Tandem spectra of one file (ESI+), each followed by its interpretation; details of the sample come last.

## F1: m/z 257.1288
74.097|687 75.100|55 106.065|1000 [C7H8N+] 107.069|100
Assignment: Precursor ion composition C15H17N2O2+; no structure assigned. Retention time: 2.7 min.

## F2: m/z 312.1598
57.070|161 [C4H9+] 69.070|224 [C5H9+] 81.070|162 [C6H9+] 83.086|131 [C6H11+] 84.081|115 [C5H10N+] 95.086|135 [C7H11+] 109.101|124 [C8H13+] 112.076|685 [C6H10NO+] 121.101|141 [C9H13+] 141.070|258 [C11H9+] 169.065|667 [C12H9O+] 197.060|195 [C13H9O2+] 199.075|220 [C13H11O2+] 227.070|1000 [C14H11O3+ loss of C5H11N] 228.074|162 293.211|449 295.227|127 312.160|114 [C19H22NO3+ precursor]
Assignment: C19H22NO3+; most likely C19H21NO3 as [M+H]+. No structure assigned. (p = 0.94). Retention time: 4.9 min.
Chance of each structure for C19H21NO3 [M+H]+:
- 0.53 Piperettine, O=C(C=CC=CC=Cc1ccc2c(c1)OCO2)N1CCCCC1
- 0.47 other

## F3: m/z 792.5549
55.055|196 [C4H7+] 57.070|787 [C4H9+] 67.055|675 [C5H7+] 69.070|411 [C5H9+] 71.086|450 [C5H11+] 79.055|297 [C6H7+] 81.070|875 [C6H9+] 83.086|331 [C6H11+] 85.101|384 [C6H13+] 91.054|290 [C7H7+] 93.070|203 [C7H9+] 95.086|1000 [C7H11+] 97.101|237 [C7H13+] 105.070|208 [C8H9+] 109.101|564 [C8H13+] 123.117|162 [C9H15+] 184.073|417 [C5H15NO4P+] 495.442|285 [C31H59O4+]
Assignment: Ion formula C45H79NO8P+; adduct and structure open. (p = 0.99). Retention time: 6.8 min.

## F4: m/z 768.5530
57.070|822 [C4H9+] 67.055|550 [C5H7+] 69.070|297 [C5H9+] 71.086|635 [C5H11+] 79.054|285 [C6H7+] 81.070|668 [C6H9+] 83.086|269 [C6H11+] 85.101|404 [C6H13+] 91.054|348 [C7H7+] 93.070|293 [C7H9+] 95.086|1000 [C7H11+] 97.101|257 [C7H13+] 105.070|323 [C8H9+] 109.101|555 [C8H13+] 119.086|349 [C9H11+] 120.966|261 164.008|267 341.305|739 [C21H41O3+]
Assignment: Ion formula C43H79NO8P+; adduct and structure open. (p = 0.97). Retention time: 8.1 min.

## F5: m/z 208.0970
81.034|383 [C5H5O+] 111.044|166 [C6H7O2+ loss of C5H7NO] 112.039|98 [C5H6NO2+ loss of C6H8O] 112.076|136 [C6H10NO+ loss of C5H4O2] 124.076|120 [C7H10NO+ loss of C4H4O2] 148.076|98 [C9H10NO+ loss of C2H4O2] 149.071|112 150.055|145 [C8H8NO2+ loss of C3H6O] 162.091|301 [C10H12NO+ loss of CH2O2] 163.087|147 164.071|190 [C9H10NO2+ loss of C2H4O] 180.102|227 [C10H14NO2+ loss of CO] 190.086|417 [C11H12NO2+ loss of H2O] 190.107|170 191.082|154 191.118|191 203.938|181 208.097|1000 [C11H14NO3+ precursor]
Assignment: Ion formula C11H14NO3+; adduct and structure open. (p = 0.99). Retention time: 8.9 min.

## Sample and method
Organism or sample type: Homo sapiens
Mass spectrometer: Q Exactive
Material: human milk
Accession: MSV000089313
